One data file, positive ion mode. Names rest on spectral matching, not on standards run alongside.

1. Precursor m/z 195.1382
93.070	14 C7H9+
107.086	14 C8H11+ loss of C4H8O2
111.081	13 C7H11O+ loss of C5H8O
119.086	19 C9H11+ loss of C3H8O2
121.101	84 C9H13+ loss of C3H6O2
135.117	14 C10H15+ loss of C2H4O2
137.096	100 C9H13O+ loss of C3H6O
149.133	24 C11H17+ loss of CH2O2
177.128	31 C12H17O+ loss of H2O
195.138	33 C12H19O2+ precursor
Annotation: The ion is C12H19O2+. Eluted at 404 s.

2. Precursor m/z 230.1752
109.101	7 C8H13+
119.086	7 C9H11+
121.101	28 C9H13+
135.117	7 C10H15+ loss of C2H9NO3
137.096	36 C9H13O+ loss of C3H11NO2
149.133	22 C11H17+ loss of CH7NO3
156.139	14 C9H18NO+ loss of C3H6O2
177.128	41 C12H17O+ loss of 2 H2O + NH3
195.138	100 C12H19O2+ loss of H2O + NH3
213.149	12 C12H21O3+ loss of NH3
Annotation: The ion is C12H24NO3+. Class: Lactones. Eluted at 406 s.

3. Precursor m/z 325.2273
84.081	16 C5H10N+
86.097	100 C5H12N+
91.054	61 C7H7+ benzyl/tropylium
233.165	43 C14H21N2O+ loss of C7H8
325.228	48 C21H29N2O+ precursor
Annotation: [M]+, C21H29N2O, CC[N+](CC)(CC(=O)Nc1c(C)cccc1C)Cc1ccccc1, Denatonium [level 2] A positional isomer or stereoisomer could give the same spectrum. (Organic acids and derivatives / Carboxylic acids and derivatives). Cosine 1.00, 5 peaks. Eluted at 407 s.

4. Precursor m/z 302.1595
149.097	29 C10H13O+
165.091	82 C10H13O2+
189.091	43 C12H13O2+
205.123	97 C13H17O2+ loss of CH7NO4
221.118	64 C13H17O3+ loss of CH7NO3
225.113	53 C12H17O4+ loss of C2H7NO2
235.097	43 C13H15O4+ loss of CH9NO2
249.113	59 C14H17O4+ loss of 2 H2O + NH3
267.123	100 C14H19O5+ loss of H2O + NH3
285.134	57 C14H21O6+ loss of NH3
Annotation: The ion is C14H24NO6+. Eluted at 411 s.

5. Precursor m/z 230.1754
109.101	8 C8H13+
111.081	8 C7H11O+
119.086	8 C9H11+
121.101	28 C9H13+
135.117	9 C10H15+ loss of C2H9NO3
137.096	35 C9H13O+ loss of C3H11NO2
149.133	26 C11H17+ loss of CH7NO3
177.128	42 C12H17O+ loss of 2 H2O + NH3
195.138	100 C12H19O2+ loss of H2O + NH3
213.150	13 C12H21O3+ loss of NH3
Annotation: Ion C12H24NO3+, likely [M+NH4]+ of C12H20O3; structure open. Class: Lactones. Eluted at 411 s.

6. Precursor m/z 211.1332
107.086	10 C8H11+
119.086	14 C9H11+ loss of C3H8O3
123.081	10 C8H11O+ loss of C4H8O2
123.117	11 C9H15+ loss of C3H4O3
147.117	32 C11H15+ loss of CH2O2 + H2O
151.112	100 C10H15O+ loss of C2H4O2
165.128	8 C11H17O+ loss of CH2O2
175.112	14 C12H15O+ loss of 2 H2O
193.123	22 C12H17O2+ loss of H2O
211.130	8
Annotation: Ion C12H19O3+, likely [M+H]+ of C12H18O3; structure open. Eluted at 412 s.

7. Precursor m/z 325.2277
84.081	15 C5H10N+
86.097	100 C5H12N+
91.054	62 C7H7+ benzyl/tropylium
233.165	47 C14H21N2O+ loss of C7H8
325.228	50 C21H29N2O+ precursor
Annotation: C21H29N2O, seen as [M]+. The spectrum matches Denatonium, CC[N+](CC)(CC(=O)Nc1c(C)cccc1C)Cc1ccccc1 (MSI level 2). Belongs to Organic acids and derivatives > Carboxylic acids and derivatives. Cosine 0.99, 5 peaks. Eluted at 413 s.

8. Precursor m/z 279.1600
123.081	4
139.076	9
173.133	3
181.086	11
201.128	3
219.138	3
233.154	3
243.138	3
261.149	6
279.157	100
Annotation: No annotation. Eluted at 414 s.

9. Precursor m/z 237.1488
119.086	16 C9H11+
123.081	24 C8H11O+
137.096	37 C9H13O+
159.117	56 C12H15+ loss of C2H6O3
161.096	15 C11H13O+ loss of C3H8O2
177.128	34 C12H17O+ loss of C2H4O2
179.107	100 C11H15O2+ loss of C3H6O
209.118	15 C12H17O3+ loss of C2H4
219.139	22 C14H19O2+ loss of H2O
237.149	97 C14H21O3+ precursor
Annotation: Ion C14H21O3+, likely [M+H]+ of C14H20O3; structure open. Eluted at 415 s.
Possible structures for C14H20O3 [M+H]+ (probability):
CC(=O)C=C(C)C12OOC(C=C1C)CC2(C)C (39%)
CC(=O)C=C(C)C12OC1(C)C1OC1CC2(C)C (7%)
CC(=O)C=CC12OC1(C)C1(CCC2(C)C)CO1 (5%)
other (49%)

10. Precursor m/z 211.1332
107.086	9 C8H11+
119.086	14 C9H11+ loss of C3H8O3
123.081	11 C8H11O+ loss of C4H8O2
123.117	12 C9H15+ loss of C3H4O3
147.117	29 C11H15+ loss of CH2O2 + H2O
151.112	100 C10H15O+ loss of C2H4O2
165.128	8 C11H17O+ loss of CH2O2
175.112	11 C12H15O+ loss of 2 H2O
193.123	18 C12H17O2+ loss of H2O
211.130	7
Annotation: Ion C12H19O3+, likely [M+H]+ of C12H18O3; structure open. Eluted at 421 s.
Possible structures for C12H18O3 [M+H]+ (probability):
Jasmonic acid, CCC=CCC1C(=O)CCC1CC(=O)O (18%)
CCCc1oc(CCC(=O)O)c(C)c1C (in silico) (9%)
other (73%)

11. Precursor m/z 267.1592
109.065	67 C7H9O+
119.086	25 C9H11+
121.101	46 C9H13+
123.081	100 C8H11O+
163.112	28 C11H15O+
169.086	90 C9H13O3+ loss of C6H10O
189.128	24 C13H17O+ loss of C2H6O3
203.144	22 C14H19O+ loss of CH2O2 + H2O
249.149	30 C15H21O3+ loss of H2O
267.158	71 C15H23O4+ precursor
Annotation: The ion is C15H23O4+. Eluted at 423 s.

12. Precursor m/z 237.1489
93.070	7 C7H9+
95.086	8 C7H11+
107.086	21 C8H11+
121.101	8 C9H13+
131.086	7 C10H11+
133.101	12 C10H13+
135.081	99 C9H11O+
173.133	16 C13H17+ loss of CH2O2 + H2O
191.143	100 C13H19O+ loss of CH2O2
237.149	72 C14H21O3+ precursor
Annotation: Ion C14H21O3+, likely [M+H]+ of C14H20O3; structure open. Eluted at 428 s.

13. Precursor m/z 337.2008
97.029	25 C5H5O2+
151.076	26 C9H11O2+
175.112	6 C12H15O+
189.128	10 C13H17O+
207.138	13 C13H19O2+
235.133	73 C14H19O3+
249.147	8
305.174	9 C18H25O4+ loss of CH4O
319.190	7 C19H27O4+ loss of H2O
337.201	100 C19H29O5+ precursor
Annotation: The ion is C19H29O5+. Eluted at 429 s.

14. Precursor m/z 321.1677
107.086	2 C8H11+
131.085	2 C10H11+
133.102	2 C10H13+
145.101	3 C11H13+
229.159	2 C16H21O+ loss of H5NaO4
233.152	33 C13H22NaO2+ loss of C3H4O3
259.167	10 C15H24NaO2+ loss of CH2O3
275.162	13 C15H24NaO3+ loss of CH2O2
303.157	14 C16H24NaO4+ loss of H2O
321.168	100 C16H26NaO5+ precursor
Annotation: Ion C16H26NaO5+, likely [M+Na]+ of C16H26O5; structure open. Eluted at 430 s.
Possible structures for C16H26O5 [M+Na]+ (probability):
CC1CCC2(C)C(C)C(O)OC3OC4(C)CCC1C32OO4 (13%)
CC1CCC2C(C)C(O)OC3OC4(C)CCC1C32COO4 (7%)
CC1CCC2C(C)C(O)OC3OC4(C)CCCC1C32OO4 (3%)
other (77%)

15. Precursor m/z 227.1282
109.065	35 C7H9O+
113.060	12 C6H9O2+
121.101	39 C9H13+
123.081	100 C8H11O+
135.081	20 C9H11O+ loss of C3H8O3
149.096	38 C10H13O+ loss of C2H6O3
163.112	19 C11H15O+ loss of CH2O2 + H2O
169.086	58 C9H13O3+ loss of C3H6O
191.107	19 C12H15O2+ loss of 2 H2O
227.128	13 C12H19O4+ precursor
Annotation: The ion is C12H19O4+. Eluted at 430 s.

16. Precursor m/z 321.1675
123.080	3 C8H11O+
145.101	3 C11H13+
211.148	3
215.089	6 C8H16NaO5+
229.159	2 C16H21O+ loss of H5NaO4
233.151	36 C13H22NaO2+ loss of C3H4O3
259.167	11 C15H24NaO2+ loss of CH2O3
275.162	11 C15H24NaO3+ loss of CH2O2
303.157	13 C16H24NaO4+ loss of H2O
321.168	100 C16H26NaO5+ precursor
Annotation: Ion C16H26NaO5+, likely [M+Na]+ of C16H26O5; structure open. Eluted at 436 s.
Possible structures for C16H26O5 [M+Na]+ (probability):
CC1CCC2(C)C(C)C(O)OC3OC4(C)CCC1C32OO4 (13%)
CC1CCC2C(C)C(O)OC3OC4(C)CCC1C32COO4 (7%)
CC1CCC2C(C)C(O)OC3OC4(C)CCCC1C32OO4 (3%)
other (77%)

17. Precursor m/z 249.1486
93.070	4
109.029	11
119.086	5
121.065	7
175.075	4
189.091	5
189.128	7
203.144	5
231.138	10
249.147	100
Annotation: Unknown. Eluted at 436 s.

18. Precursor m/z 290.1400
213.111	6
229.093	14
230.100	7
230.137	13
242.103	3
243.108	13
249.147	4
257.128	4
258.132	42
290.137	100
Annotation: No confident match or formula. Eluted at 437 s.

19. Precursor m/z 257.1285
184.112	8 C13H14N+ loss of C2H3NO2
200.094	10 C12H12N2O+•
201.139	8 C13H17N2+ loss of C2O2
212.107	20 C14H14NO+ loss of CH3NO
228.089	42 C13H12N2O2+•
229.098	37 C13H13N2O2+ loss of C2H4
229.134	58 C14H17N2O+ loss of CO
241.097	8 C14H13N2O2+ loss of CH4
242.105	56 C14H14N2O2+•
257.129	100 C15H17N2O2+ precursor
Annotation: The ion is C15H17N2O2+. Eluted at 439 s.

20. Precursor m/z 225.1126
81.070	3
85.029	17 C4H5O2+
91.054	100 C7H7+
107.086	2
109.101	4 C8H13+
121.101	7 C9H13+
123.117	22 C9H15+
149.097	3
161.133	2
207.138	7
Annotation: The ion is C12H17O4+. Eluted at 451 s.

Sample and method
Sample origin: Pseudo-nitzschia multiseries
Instrument: Q-Exactive
Preparation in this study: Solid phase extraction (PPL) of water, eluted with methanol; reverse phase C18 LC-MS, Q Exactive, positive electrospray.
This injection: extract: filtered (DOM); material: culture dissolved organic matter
Dataset: Pseudonitzschia Metabolomes
Tags: Pseudonitzschia, DOM, Non-targted metabolomics
Accession: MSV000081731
